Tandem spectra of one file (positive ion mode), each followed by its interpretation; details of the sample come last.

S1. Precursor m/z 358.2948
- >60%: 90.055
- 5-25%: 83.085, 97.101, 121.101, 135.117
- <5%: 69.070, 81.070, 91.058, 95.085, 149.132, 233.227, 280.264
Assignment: Composition C20H40NO4+; not identified further. Class: Carboxylic acids and derivatives. Estimated probability 1.00. Retention time: 20.1 min.
Annotated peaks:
  280.264 C18H34NO+ (loss of C2H6O3)
  135.117 C10H15+
  121.101 C9H13+
  97.101 C7H13+
  95.085 C7H11+
  90.055 C3H8NO2+
  83.085 C6H11+

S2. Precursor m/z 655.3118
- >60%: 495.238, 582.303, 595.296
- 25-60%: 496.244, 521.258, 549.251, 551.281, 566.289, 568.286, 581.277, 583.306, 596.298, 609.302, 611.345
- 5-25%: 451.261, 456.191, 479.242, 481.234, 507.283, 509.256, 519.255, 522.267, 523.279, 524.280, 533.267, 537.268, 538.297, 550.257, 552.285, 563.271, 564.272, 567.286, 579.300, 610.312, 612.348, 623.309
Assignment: No annotation. Retention time: 20.1 min.

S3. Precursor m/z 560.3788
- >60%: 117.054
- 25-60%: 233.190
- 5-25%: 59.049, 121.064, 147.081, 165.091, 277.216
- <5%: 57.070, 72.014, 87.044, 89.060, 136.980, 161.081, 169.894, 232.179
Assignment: Ion C29H54NO9+, likely [M+NH4]+ of C29H50O9; structure open. Estimated probability 0.97. Retention time: 19.6 min.
Candidates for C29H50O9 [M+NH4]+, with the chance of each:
  COC(=O)COCCOCCOCCOCCOCCOCCOc1ccc(C(C)(C)CC(C)(C)C)cc1 (in silico), p=22%
  CCCCCCCCc1ccc(OCCOCCOCCOCCOCCOCCOCC(=O)OC)cc1, p=4%
  not listed, p=74%
Annotated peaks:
  277.216 C18H29O2+
  233.190 C16H25O+
  165.091 C10H13O2+
  147.081 C10H11O+
  121.064 C8H9O+
  117.054 C5H9O3+
  87.044 C4H7O2+
  59.049 C3H7O+

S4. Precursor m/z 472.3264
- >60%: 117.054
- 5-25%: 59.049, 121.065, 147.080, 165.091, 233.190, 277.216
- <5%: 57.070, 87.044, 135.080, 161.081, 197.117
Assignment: Composition C25H46NO7+; not identified further. Class: Benzene and substituted derivatives. Estimated probability 1.00. Retention time: 19.8 min.
Annotated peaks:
  277.216 C18H29O2+ (loss of C7H17NO5)
  233.190 C16H25O+
  165.091 C10H13O2+
  161.081 C7H13O4+
  147.080 C10H11O+
  135.080 C9H11O+
  121.065 C8H9O+
  117.054 C5H9O3+
  59.049 C3H7O+
  57.070 C4H9+

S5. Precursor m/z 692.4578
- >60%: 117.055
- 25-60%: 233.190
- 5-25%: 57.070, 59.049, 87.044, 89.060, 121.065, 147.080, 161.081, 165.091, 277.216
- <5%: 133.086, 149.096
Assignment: Ion C35H66NO12+, likely [M+NH4]+ of C35H62O12; structure open. Estimated probability 1.00. Retention time: 19.5 min.
Candidates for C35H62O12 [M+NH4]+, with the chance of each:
  COC(=O)COCCOCCOCCOCCOCCOCCOCCOCCOCCOc1ccc(C(C)(C)CC(C)(C)C)cc1 (in silico), p=20%
  CCCCCCCCc1ccc(OCCOCCOCCOCCOCCOCCOCCOCCOCCOCC(=O)OC)cc1, p=6%
  not listed, p=74%
Annotated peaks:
  277.216 C18H29O2+
  233.190 C16H25O+
  165.091 C10H13O2+
  161.081 C7H13O4+
  149.096 C10H13O+
  147.080 C10H11O+
  121.065 C8H9O+
  117.055 C5H9O3+
  89.060 C4H9O2+
  87.044 C4H7O2+
  59.049 C3H7O+
  57.070 C4H9+

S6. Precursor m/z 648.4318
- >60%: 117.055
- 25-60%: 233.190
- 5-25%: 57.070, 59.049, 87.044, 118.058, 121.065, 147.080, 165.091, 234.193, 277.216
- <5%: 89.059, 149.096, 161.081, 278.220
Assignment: Ion C33H62NO11+, likely [M+NH4]+ of C33H58O11; structure open. Class: Benzene and substituted derivatives. Estimated probability 1.00. Retention time: 19.6 min.
Candidates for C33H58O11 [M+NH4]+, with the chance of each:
  COC(=O)COCCOCCOCCOCCOCCOCCOCCOCCOc1ccc(C(C)(C)CC(C)(C)C)cc1 (in silico), p=19%
  CCCCCCCCc1ccc(OCCOCCOCCOCCOCCOCCOCCOCCOCC(=O)OC)cc1, p=4%
  not listed, p=77%
Annotated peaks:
  277.216 C18H29O2+
  233.190 C16H25O+
  165.091 C10H13O2+
  161.081 C7H13O4+
  147.080 C10H11O+
  121.065 C8H9O+
  117.055 C5H9O3+
  89.059 C4H9O2+
  87.044 C4H7O2+
  59.049 C3H7O+
  57.070 C4H9+

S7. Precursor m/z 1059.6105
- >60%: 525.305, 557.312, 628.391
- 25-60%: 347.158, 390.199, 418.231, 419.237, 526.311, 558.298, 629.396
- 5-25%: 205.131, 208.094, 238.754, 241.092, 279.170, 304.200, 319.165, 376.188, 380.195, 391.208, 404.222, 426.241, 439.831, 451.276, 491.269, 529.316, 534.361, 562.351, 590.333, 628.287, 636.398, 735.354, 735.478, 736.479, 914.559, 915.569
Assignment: Unassigned. Retention time: 19.7 min.

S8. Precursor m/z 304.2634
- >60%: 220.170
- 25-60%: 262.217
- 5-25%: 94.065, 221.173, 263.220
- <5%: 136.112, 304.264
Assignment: Ion C20H34NO+, likely [M+H]+ of C20H33NO; structure open. Class: Benzene and substituted derivatives. Estimated probability 0.99. Retention time: 19.4 min.
Candidates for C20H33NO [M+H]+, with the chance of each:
  CCCCCCCC(=O)Nc1c(C(C)C)cccc1C(C)C (in silico), p=16%
  not listed, p=84%
Annotated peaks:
  304.264 precursor
  262.217 C17H28NO+ (loss of C3H6)
  220.170 C14H22NO+ (loss of C6H12)
  136.112 C9H14N+ (loss of C11H20O)
  94.065 C6H8N+

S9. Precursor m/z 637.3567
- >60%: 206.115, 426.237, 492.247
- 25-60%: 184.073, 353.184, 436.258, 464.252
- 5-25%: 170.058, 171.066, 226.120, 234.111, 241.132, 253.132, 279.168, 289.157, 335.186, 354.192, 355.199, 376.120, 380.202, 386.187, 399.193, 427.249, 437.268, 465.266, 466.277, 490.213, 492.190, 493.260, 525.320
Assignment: No confident match or formula. Retention time: 19.1 min.

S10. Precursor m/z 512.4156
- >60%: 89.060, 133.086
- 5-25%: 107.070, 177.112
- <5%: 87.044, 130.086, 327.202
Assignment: Ion C26H58NO8+, likely [M+NH4]+ of C26H54O8; structure open. Estimated probability 0.94. Retention time: 19.1 min.
Candidates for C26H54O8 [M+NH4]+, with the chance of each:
  Dodecylheptaglycol, CCCCCCCCCCCCOCCOCCOCCOCCOCCOCCOCCO, p=32%
  CCCCCCCCCCC(C)OCCOCCOCCOCCOCCOCCOCCO (in silico), p=4%
  not listed, p=64%
Annotated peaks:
  177.112 C8H17O4+
  133.086 C6H13O3+
  107.070 C4H11O3+
  89.060 C4H9O2+

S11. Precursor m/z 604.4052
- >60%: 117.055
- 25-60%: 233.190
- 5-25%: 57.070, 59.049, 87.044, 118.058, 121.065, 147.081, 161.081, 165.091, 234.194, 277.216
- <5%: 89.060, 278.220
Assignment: Ion C31H58NO10+, likely [M+NH4]+ of C31H54O10; structure open. Class: Benzene and substituted derivatives. Estimated probability 1.00. Retention time: 19.6 min.
Candidates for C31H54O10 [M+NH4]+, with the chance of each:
  COC(=O)COCCOCCOCCOCCOCCOCCOCCOc1ccc(C(C)(C)CC(C)(C)C)cc1 (in silico), p=17%
  CCCCCCCCc1ccc(OCCOCCOCCOCCOCCOCCOCCOCC(=O)OC)cc1, p=10%
  not listed, p=73%
Annotated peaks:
  277.216 C18H29O2+
  233.190 C16H25O+
  165.091 C10H13O2+
  161.081 C7H13O4+
  147.081 C10H11O+
  121.065 C8H9O+
  117.055 C5H9O3+
  87.044 C4H7O2+
  59.049 C3H7O+
  57.070 C4H9+

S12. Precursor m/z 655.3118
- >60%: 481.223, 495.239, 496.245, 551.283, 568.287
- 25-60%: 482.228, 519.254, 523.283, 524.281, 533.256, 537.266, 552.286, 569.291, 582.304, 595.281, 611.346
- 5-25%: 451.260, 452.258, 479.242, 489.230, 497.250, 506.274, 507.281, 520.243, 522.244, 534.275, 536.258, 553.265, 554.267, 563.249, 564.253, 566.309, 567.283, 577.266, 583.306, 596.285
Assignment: No annotation. Retention time: 20.1 min.

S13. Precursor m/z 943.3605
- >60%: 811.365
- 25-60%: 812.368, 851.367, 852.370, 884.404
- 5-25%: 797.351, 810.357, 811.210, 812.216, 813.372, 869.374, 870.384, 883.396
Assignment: No confident match or formula. Retention time: 19.4 min.

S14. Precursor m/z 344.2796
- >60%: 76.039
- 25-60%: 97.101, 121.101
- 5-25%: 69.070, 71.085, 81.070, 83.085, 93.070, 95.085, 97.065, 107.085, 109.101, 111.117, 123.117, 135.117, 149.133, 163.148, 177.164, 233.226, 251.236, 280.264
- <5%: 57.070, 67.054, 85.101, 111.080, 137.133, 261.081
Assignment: Composition C19H38NO4+; not identified further. Estimated probability 1.00. Retention time: 19.3 min.
Annotated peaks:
  280.264 C18H34NO+ (loss of CH2O2 + H2O)
  251.236 C17H31O+ (loss of C2H7NO3)
  233.226 C17H29+ (loss of C2H9NO4)
  177.164 C13H21+ (loss of C6H17NO4)
  163.148 C12H19+ (loss of C7H19NO4)
  149.133 C11H17+ (loss of C8H21NO4)
  137.133 C10H17+
  135.117 C10H15+
  123.117 C9H15+
  121.101 C9H13+
  111.117 C8H15+
  109.101 C8H13+
  107.085 C8H11+
  97.101 C7H13+
  97.065 C6H9O+
  95.085 C7H11+
  93.070 C7H9+
  85.101 C6H13+
  83.085 C6H11+
  81.070 C6H9+
  76.039 C2H6NO2+
  71.085 C5H11+
  69.070 C5H9+
  57.070 C4H9+

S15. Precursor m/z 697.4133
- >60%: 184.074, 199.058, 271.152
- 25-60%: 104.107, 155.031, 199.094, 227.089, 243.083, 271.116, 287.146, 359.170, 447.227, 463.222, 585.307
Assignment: Unknown. Retention time: 19.5 min.

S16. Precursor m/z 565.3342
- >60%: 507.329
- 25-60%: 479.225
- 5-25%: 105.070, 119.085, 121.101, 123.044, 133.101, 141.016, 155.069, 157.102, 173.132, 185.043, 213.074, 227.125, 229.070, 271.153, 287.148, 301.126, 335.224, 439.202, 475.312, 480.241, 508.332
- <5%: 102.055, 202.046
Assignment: Ion C29H50NaO9+, likely [M+Na]+ of C29H50O9; structure open. Estimated probability 0.96. Retention time: 19.5 min.
Candidates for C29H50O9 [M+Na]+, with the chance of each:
  CCCCCCC(C)(C)c1ccc(OCCOCCOCCOCCOCCOCCOCC(=O)O)cc1 (in silico), p=9%
  CCC(C)CCC(CC)c1ccc(OCCOCCOCCOCCOCCOCCOCC(=O)O)cc1, p=5%
  not listed, p=86%
Annotated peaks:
  507.329 C27H48NaO7+ (loss of C2H2O2)
  479.225 C23H36NaO9+ (loss of C6H14)
  301.126 C12H22NaO7+
  271.153 C14H23O5+
  229.070 C10H13O6+
  227.125 C10H20NaO4+
  213.074 C8H14NaO5+
  173.132 C13H17+
  157.102 C12H13+
  155.069 C6H12NaO3+
  141.016 C4H6NaO4+
  133.101 C10H13+
  123.044 C7H7O2+
  121.101 C9H13+
  119.085 C9H11+
  105.070 C8H9+

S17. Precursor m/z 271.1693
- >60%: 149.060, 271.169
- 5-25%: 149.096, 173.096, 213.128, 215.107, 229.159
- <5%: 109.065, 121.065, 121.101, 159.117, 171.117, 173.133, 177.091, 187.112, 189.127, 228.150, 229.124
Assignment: Composition C18H23O2+; not identified further. Estimated probability 0.98. Retention time: 19.6 min.
Annotated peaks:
  271.169 precursor
  229.159 C16H21O+ (loss of C2H2O)
  215.107 C14H15O2+ (loss of C4H8)
  213.128 C15H17O+ (loss of C3H6O)
  189.127 C13H17O+ (loss of C5H6O)
  187.112 C13H15O+ (loss of C5H8O)
  177.091 C11H13O2+ (loss of C7H10)
  173.133 C13H17+ (loss of C5H6O2)
  173.096 C12H13O+ (loss of C6H10O)
  171.117 C13H15+ (loss of C5H8O2)
  159.117 C12H15+ (loss of C6H8O2)
  149.096 C10H13O+ (loss of C8H10O)
  149.060 C9H9O2+ (loss of C9H14)
  121.101 C9H13+ (loss of C9H10O2)
  109.065 C7H9O+ (loss of C11H14O)

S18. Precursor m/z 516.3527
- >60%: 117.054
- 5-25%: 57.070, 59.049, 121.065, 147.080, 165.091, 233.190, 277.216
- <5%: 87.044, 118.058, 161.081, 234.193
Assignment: Ion C27H50NO8+, likely [M+NH4]+ of C27H46O8; structure open. Estimated probability 0.98. Retention time: 19.7 min.
Candidates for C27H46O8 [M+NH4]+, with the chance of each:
  COC(=O)COCCOCCOCCOCCOCCOc1ccc(C(C)(C)CC(C)(C)C)cc1 (in silico), p=23%
  not listed, p=77%
Annotated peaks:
  277.216 C18H29O2+
  233.190 C16H25O+
  165.091 C10H13O2+
  161.081 C7H13O4+
  147.080 C10H11O+
  121.065 C8H9O+
  117.054 C5H9O3+
  87.044 C4H7O2+
  59.049 C3H7O+
  57.070 C4H9+

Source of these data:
Source given for the study: environmental samples
Acquired on: Q Exactive
Preparation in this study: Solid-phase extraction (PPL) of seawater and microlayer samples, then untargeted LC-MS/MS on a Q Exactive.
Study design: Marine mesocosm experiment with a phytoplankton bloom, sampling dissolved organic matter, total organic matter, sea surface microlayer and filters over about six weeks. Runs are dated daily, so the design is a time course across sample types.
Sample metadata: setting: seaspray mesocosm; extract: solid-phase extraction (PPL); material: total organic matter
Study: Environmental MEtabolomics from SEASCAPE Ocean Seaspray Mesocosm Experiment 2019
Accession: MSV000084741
